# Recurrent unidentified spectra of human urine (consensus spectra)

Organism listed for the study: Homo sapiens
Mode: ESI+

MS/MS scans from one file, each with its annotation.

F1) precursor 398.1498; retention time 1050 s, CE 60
134.0463 129 C5H4N5+
152.0569 31
165.0232 78 C6H5N4S+
182.0497 999 C6H8N5S+
205.0543 30
231.0699 60
248.0968 36
Result: Likely formula C16H23N5O5S ([M+H]+, ion C16H24N5O5S+). Likely class: Purine nucleosides. Estimated probability 0.96.
Ranked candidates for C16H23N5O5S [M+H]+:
2-Methylthioribosyl-trans-zeatin, CSc1nc(NCC=C(C)CO)c2ncn(C3OC(CO)C(O)C3O)c2n1: 48%
CSc1nc(NC(O)C=C(C)C)c2ncn(C3OC(CO)C(O)C3O)c2n1: 4%
something else: 48%

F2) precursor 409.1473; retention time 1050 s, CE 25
233.0806 90 C13H13O4+
233.1155 999 C12H18NaO3+
233.1519 36
247.1220 36
409.1477 266 C18H26NaO9+ precursor
Result: Likely formula C18H26O9 ([M+Na]+, ion C18H26NaO9+). Estimated probability 0.93.

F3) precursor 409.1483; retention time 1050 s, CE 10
233.0805 64 C13H13O4+
233.1159 416 C12H18NaO3+
391.1399 14
409.1475 999 C18H26NaO9+ precursor
Result: Likely formula C18H26O9 ([M+Na]+, ion C18H26NaO9+). Estimated probability 0.90.

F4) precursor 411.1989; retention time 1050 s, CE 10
235.0952 6 C11H16NaO4+
235.1317 7 C12H20NaO3+
235.1663 72 C13H24NaO2+
371.0434 5
393.1535 7
411.1986 999 C19H32NaO8+ precursor
Result: Likely formula C19H32O8 ([M+Na]+, ion C19H32NaO8+). Estimated probability 0.95.

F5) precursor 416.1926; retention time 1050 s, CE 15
133.0861 57 C6H13O3+
147.0807 59 C10H11O+
159.1172 227 C12H15+
187.1120 49 C13H15O+
205.1228 544 C13H17O2+
317.1385 53 C18H21O5+ (CH9NO4 lost)
345.1341 71 C19H21O6+ (H9NO3 lost)
363.1446 999 C19H23O7+ (2 H2O + NH3 lost)
371.0120 45
381.1557 188 C19H25O8+ (H2O + NH3 lost)
Result: Likely formula C19H26O9 ([M+NH4]+, ion C19H30NO9+). Estimated probability 0.95.

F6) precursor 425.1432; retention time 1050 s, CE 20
141.0185 150 C6H5O4+
203.1066 115 C13H15O2+
207.1018 357 C12H15O3+
221.1169 116 C13H17O3+
231.1016 346 C14H15O3+
249.1116 761 C14H17O4+
267.1238 188 C14H19O5+
365.1231 94 C18H21O8+ (C2H4O2 lost)
407.1330 245
425.1445 999 C20H25O10+ precursor
Result: Ion formula C20H25O10+; adduct and structure open. Estimated probability 0.98.

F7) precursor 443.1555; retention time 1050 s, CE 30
141.0187 540 C6H5O4+
165.0552 193 C9H9O3+
193.0500 149 C10H9O4+
203.1070 171 C13H15O2+
205.1225 157 C13H17O2+
207.1020 999 C12H15O3+
221.1176 298 C13H17O3+
249.1129 490 C14H17O4+
267.0975 306
365.1242 243 C18H21O8+ (C2H6O3 lost)
Result: Ion formula C20H27O11+; adduct and structure open. Estimated probability 1.00.

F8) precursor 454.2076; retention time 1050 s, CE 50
85.0286 71 C4H5O2+
86.0966 999 C5H12N+
112.0758 87 C6H10NO+
113.0234 34
141.0184 56 C6H5O4+
149.0598 91 C9H9O2+
168.1384 120 C10H18NO+
193.0861 55 C11H13O3+
278.1751 195 C16H24NO3+
Result: Likely formula C22H31NO9 ([M+H]+, ion C22H32NO9+). Likely class: Organooxygen compounds. Estimated probability 0.95.
Ranked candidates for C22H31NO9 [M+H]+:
O=C(O)C1OC(Oc2cc(CCCCC(=O)N3CCCCC3)ccc2O)C(O)C(O)C1O (in silico): 9%
O=C(O)C1OC(Oc2ccc(CCCCC(=O)N3CCCCC3)cc2O)C(O)C(O)C1O (in silico): 7%
something else: 84%

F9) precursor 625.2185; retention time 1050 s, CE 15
333.1018 62 C23H13N2O+
377.0917 603 C22H15F2N2S+
419.1022 65 C24H17F2N2OS+
437.1126 999 C24H19F2N2O2S+
437.1439 93 C22H26FO6S+
449.1850 33
455.1458 47
Result: Ion C33H35F2N2O6S+; neutral C33H34F2N2O6S, RDBE 17; structure open.

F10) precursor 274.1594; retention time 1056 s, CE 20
105.0701 75 C8H9+
148.0475 48
153.0182 58
154.0217 40
196.1122 999 C14H14N+ (C6H6 lost)
214.9181 64
232.9279 95
250.9693 63
251.8992 57
274.1593 878 C20H20N+ precursor
Result: Likely formula C20H19N ([M+H]+, ion C20H20N+). Estimated probability 0.95.
Ranked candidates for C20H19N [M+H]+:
N-phenyl-2-(1-phenylethyl)aniline, CC(c1ccccc1)c1ccccc1Nc1ccccc1: 40%
CC(c1ccccc1)c1cccc(-c2ccccc2)c1N (in silico): 7%
something else: 53%

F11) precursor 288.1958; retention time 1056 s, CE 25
176.9852 9
213.1273 27 C15H17O+ (C3H9NO lost)
214.1354 13 C15H18O+•
215.1429 97 C15H19O+ (C3H7NO lost)
219.8976 18
237.9081 58
246.0729 14
270.1844 19
271.1930 61 C18H25NO+•
288.1957 999 C18H26NO2+ precursor
Result: Ion formula C18H26NO2+; adduct and structure open. Estimated probability 0.98.

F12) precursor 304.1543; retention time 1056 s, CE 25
137.0596 71 C8H9O2+
182.1174 36
203.0702 999 C12H11O3+
204.0735 79
304.1544 246 C17H22NO4+ precursor
Result: Ion formula C17H22NO4+; adduct and structure open. Likely class: Phenols. Estimated probability 1.00.

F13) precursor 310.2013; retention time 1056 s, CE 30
85.0282 999 C4H5O2+
121.1010 90 C9H13+
149.0959 111 C10H13O+
227.0590 232
228.0624 189
245.0696 406
246.0729 376
251.1276 74 C14H19O4+ (C3H9N lost)
263.0799 74
264.0836 69
Result: Lipid: CAR 10:3 (C17H27NO4, [M+H]+).

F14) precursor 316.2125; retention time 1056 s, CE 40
81.0701 223 C6H9+
84.9599 227
85.0287 999 C4H5O2+
93.0700 132 C7H9+
95.0858 388 C7H11+
109.1016 184 C8H13+
137.0965 209 C9H13O+
155.1069 487 C9H15O2+
188.1154 195
195.9091 171
Result: [M+H]+ of CAR 9:1;O, C16H29NO5 (rule-based lipid annotation).

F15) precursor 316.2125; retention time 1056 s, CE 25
85.0287 293 C4H5O2+
155.1070 482 C9H15O2+
188.1156 96
223.9040 161
232.9286 97
233.8890 98
251.8991 327
257.1390 102 C13H21O5+ (C3H9N lost)
269.9100 165
316.2132 999 C16H30NO5+ precursor
Result: Level 3: CAR 9:1;O | C16H29NO5 | [M+H]+.

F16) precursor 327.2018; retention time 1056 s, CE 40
67.0543 58 C5H7+
81.0700 51 C6H9+
85.0285 48 C4H5O2+
87.0441 38
89.0600 999 C4H9O2+
98.9842 51
107.0855 44 C8H11+
133.0863 110 C6H13O3+
143.0856 36
183.1169 38
Result: Best structure, with high confidence: heptaethylene glycol, OCCOCCOCCOCCOCCOCCOCCO (C14H30O8, [M+H]+). Likely class: Organooxygen compounds. Estimated probability 0.93.
Ranked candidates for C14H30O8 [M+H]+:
heptaethylene glycol, OCCOCCOCCOCCOCCOCCOCCO: 93%
something else: 7%

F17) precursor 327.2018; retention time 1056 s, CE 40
87.0442 55 C4H7O2+
89.0600 999 C4H9O2+
98.9844 75
133.0864 94 C6H13O3+
167.1066 37
Result: Best structure, with high confidence: heptaethylene glycol, OCCOCCOCCOCCOCCOCCOCCO (C14H30O8, [M+H]+). Likely class: Organooxygen compounds. Estimated probability 0.97.
Ranked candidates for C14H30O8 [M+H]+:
heptaethylene glycol, OCCOCCOCCOCCOCCOCCOCCO: 97%
something else: 3%

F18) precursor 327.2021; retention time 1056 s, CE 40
81.0701 32
87.0443 42 C4H7O2+
89.0600 999 C4H9O2+
98.9845 66
133.0863 89 C6H13O3+
280.9052 34
Result: Best structure, with high confidence: heptaethylene glycol, OCCOCCOCCOCCOCCOCCOCCO (C14H30O8, [M+H]+). Likely class: Organooxygen compounds. Estimated probability 0.96.
Ranked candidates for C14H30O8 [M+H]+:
heptaethylene glycol, OCCOCCOCCOCCOCCOCCOCCO: 96%
something else: 4%

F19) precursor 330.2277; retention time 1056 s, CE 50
56.9650 170
57.0700 67 C4H9+
60.0810 93 C3H10N+
85.0286 999 C4H5O2+
85.0650 138 C5H9O+
109.1014 134 C8H13+
141.1276 368 C9H17O+
159.1169 87 C12H15+
171.0330 145
189.0435 230
Result: Fragments are those of a acylcarnitine. Mass fits CAR 10:1;O, C17H31NO5, as [M+H]+.

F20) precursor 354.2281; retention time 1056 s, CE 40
60.0810 143 C3H10N+
85.0287 999 C4H5O2+
91.0543 136 C7H7+
93.0702 174 C7H9+
105.0701 298 C8H9+
133.1015 539 C10H13+
140.1073 190 C8H14NO+
142.1230 214 C8H16NO+
213.0913 918
291.1497 139
Result: CAR 12:3;O, C19H31NO5, [M+H]+; acylcarnitine by its class-specific fragments.

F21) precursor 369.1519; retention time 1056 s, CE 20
135.1163 6
147.1162 13 C11H15+
161.1319 9 C12H17+
193.0852 12
193.1195 179 C10H18NaO2+
194.1233 9
199.0209 13 C6H8NaO6+
217.0314 10 C6H10NaO7+
369.1519 999 C16H26NaO8+ precursor
Result: Likely formula C16H26O8 ([M+Na]+, ion C16H26NaO8+). Estimated probability 0.93.

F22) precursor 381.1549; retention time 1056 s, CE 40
85.0286 41 C4H5O2+
117.0701 88 C9H9+
119.0858 233 C9H11+
136.0482 39
141.0185 148 C6H5O4+
159.1172 571 C12H15+
163.0757 48 C10H11O2+
173.0601 65 C11H9O2+
177.1277 999 C12H17O+
358.9870 55
Result: Ion formula C19H25O8+; adduct and structure open. Estimated probability 1.00.

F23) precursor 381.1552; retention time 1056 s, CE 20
119.0856 40
141.0186 51 C6H5O4+
159.1172 355 C12H15+
177.1277 999 C12H17O+
205.0858 47 C12H13O3+
271.1339 59 C17H19O3+
358.9866 35
363.1443 95 C19H23O7+ (H2O lost)
381.1548 66 C19H25O8+ precursor
Result: Ion formula C19H25O8+; adduct and structure open. Estimated probability 0.99.

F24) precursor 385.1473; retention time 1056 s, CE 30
149.0962 105 C10H13O+
199.0214 39
209.0853 158
209.1152 999 C10H18NaO3+
227.0956 330
245.1059 78
255.0907 37
269.1062 90
281.1062 50
297.1010 206
Result: Likely formula C16H26O9 ([M+Na]+, ion C16H26NaO9+). Estimated probability 0.98.

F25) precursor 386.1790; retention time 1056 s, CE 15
180.1361 12 C9H19NNaO+
210.1467 146 C10H21NNaO2+
217.0321 18 C6H10NaO7+
247.1695 7
298.1045 6
326.0993 5
358.0825 29
386.1788 999 C16H29NNaO8+ precursor
Result: Likely formula C16H29NO8 ([M+Na]+, ion C16H29NNaO8+). Estimated probability 0.95.

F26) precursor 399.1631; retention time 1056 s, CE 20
223.1309 999 C11H20NaO3+
267.1103 34
399.1633 160 C17H28NaO9+ precursor
Result: Likely formula C17H28O9 ([M+Na]+, ion C17H28NaO9+). Estimated probability 0.92.

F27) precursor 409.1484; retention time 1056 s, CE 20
178.2246 51
233.1152 999 C12H18NaO3+
233.1523 31
368.0206 85
409.1479 258 C18H26NaO9+ precursor
Result: Likely formula C18H26O9 ([M+Na]+, ion C18H26NaO9+). Estimated probability 0.92.

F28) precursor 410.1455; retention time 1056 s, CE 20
171.0808 221 C12H11O+
217.0864 999 C13H13O3+
233.1155 71
234.1130 137 C13H16NO3+
369.0648 83
387.0765 63
Result: Likely formula C19H20O9 ([M+NH4]+, ion C19H24NO9+). Estimated probability 0.91.

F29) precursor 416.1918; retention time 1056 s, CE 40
89.0599 110 C4H9O2+
119.0857 93 C9H11+
141.0184 58 C6H5O4+
156.9749 45
159.1172 999 C12H15+
199.1125 45 C14H15O+
241.0751 68
259.0858 117
277.0964 47
319.8467 44
Result: Likely formula C19H26O9 ([M+NH4]+, ion C19H30NO9+). Estimated probability 0.93.

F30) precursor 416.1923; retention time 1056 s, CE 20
89.0598 90 C4H9O2+
147.0807 91 C10H11O+
159.1172 598 C12H15+
187.1120 75 C13H15O+
205.1228 685 C13H17O2+
259.0860 91
283.1336 69 C18H19O3+
299.1281 72 C18H19O4+
345.1336 74 C19H21O6+ (H9NO3 lost)
363.1445 999 C19H23O7+ (2 H2O + NH3 lost)
Result: Likely formula C19H26O9 ([M+NH4]+, ion C19H30NO9+). Estimated probability 0.95.

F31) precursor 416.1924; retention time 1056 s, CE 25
89.0601 88 C4H9O2+
133.0865 108 C6H13O3+
159.1172 999 C12H15+
205.1227 68 C13H17O2+
227.1075 58 C15H15O2+
259.0862 216
277.0962 58
281.1180 77 C18H17O3+
363.1445 901 C19H23O7+ (2 H2O + NH3 lost)
381.1559 137 C19H25O8+ (H2O + NH3 lost)
Result: Likely formula C19H26O9 ([M+NH4]+, ion C19H30NO9+). Estimated probability 0.93.

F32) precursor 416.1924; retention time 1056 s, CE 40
85.0286 45 C4H5O2+
89.0599 34
119.0858 52 C9H11+
141.0186 93 C6H5O4+
159.1172 999 C12H15+
199.1123 62 C14H15O+
227.1067 31
241.0758 61
253.1235 33
259.0855 128
Result: Likely formula C19H26O9 ([M+NH4]+, ion C19H30NO9+). Estimated probability 0.95.

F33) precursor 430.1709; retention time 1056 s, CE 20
141.0182 265 C6H5O4+
159.0289 169 C6H7O5+
173.0963 155 C12H13O+
191.1067 334 C12H15O2+
208.0140 180
219.1015 999 C13H15O3+
237.1120 45 C13H17O4+
349.1279 70 C18H21O7+ (CH7NO3 lost)
377.1229 352 C19H21O8+ (2 H2O + NH3 lost)
403.1277 41
Result: Likely formula C19H24O10 ([M+NH4]+, ion C19H28NO10+). Estimated probability 0.96.

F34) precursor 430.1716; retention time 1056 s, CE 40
85.0285 50 C4H5O2+
137.0601 214 C8H9O2+
145.1016 245 C11H13+
163.0756 55 C10H11O2+
173.0964 399 C12H13O+
191.1070 999 C12H15O2+
215.1071 58 C14H15O2+
219.1018 238 C13H15O3+
233.1175 145 C14H17O3+
280.0824 53 C13H14NO6+
Result: Likely formula C19H24O10 ([M+NH4]+, ion C19H28NO10+). Estimated probability 0.94.
Ranked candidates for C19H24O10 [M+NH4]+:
CC(Cc1ccc(C(C)C(=O)OC2OC(C(=O)O)C(O)C(O)C2O)cc1)C(=O)O: 35%
CC(Cc1ccc(C(C)C(=O)O)cc1)C(=O)OC1OC(C(=O)O)C(O)C(O)C1O (in silico): 4%
something else: 61%

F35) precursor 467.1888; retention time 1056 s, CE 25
291.1207 27 C14H20NaO5+
291.1562 20 C15H24NaO4+
409.1823 7
467.1887 999 C21H32NaO10+ precursor
Result: Ion formula C21H32NaO10+; adduct and structure open. Estimated probability 0.97.

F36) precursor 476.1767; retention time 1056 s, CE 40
89.0599 87 C4H9O2+
165.0546 326 C9H9O3+
205.0861 89 C12H13O3+
221.0919 50
223.0965 999 C12H15O4+
265.1072 156 C14H17O5+
283.1172 55 C14H19O6+
300.1570 391 C15H24O6+•
Result: Likely formula C20H26O12 ([M+NH4]+, ion C20H30NO12+). Estimated probability 0.92.

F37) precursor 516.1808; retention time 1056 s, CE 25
253.0797 877 C15H13N2S+
274.1442 124 C16H20NO3+
279.0954 105 C17H15N2S+
290.1235 36
340.1482 970 C19H22N3OS+
436.1971 55
516.1805 999 C25H30N3O7S+ precursor
Result: Likely formula C25H29N3O7S ([M+H]+, ion C25H30N3O7S+). Likely class: Benzothiazepines. Estimated probability 0.98.
Ranked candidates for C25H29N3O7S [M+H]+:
O=C(O)C1OC(OCCN2CCN(C3=Nc4ccccc4Sc4ccccc43)CC2)C(O)C(O)C1O (in silico): 23%
something else: 77%

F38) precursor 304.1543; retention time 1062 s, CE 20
137.0596 37
203.0702 999 C12H11O3+
204.0735 79
304.1543 739 C17H22NO4+ precursor
Result: Ion formula C17H22NO4+; adduct and structure open. Likely class: Phenols. Estimated probability 1.00.
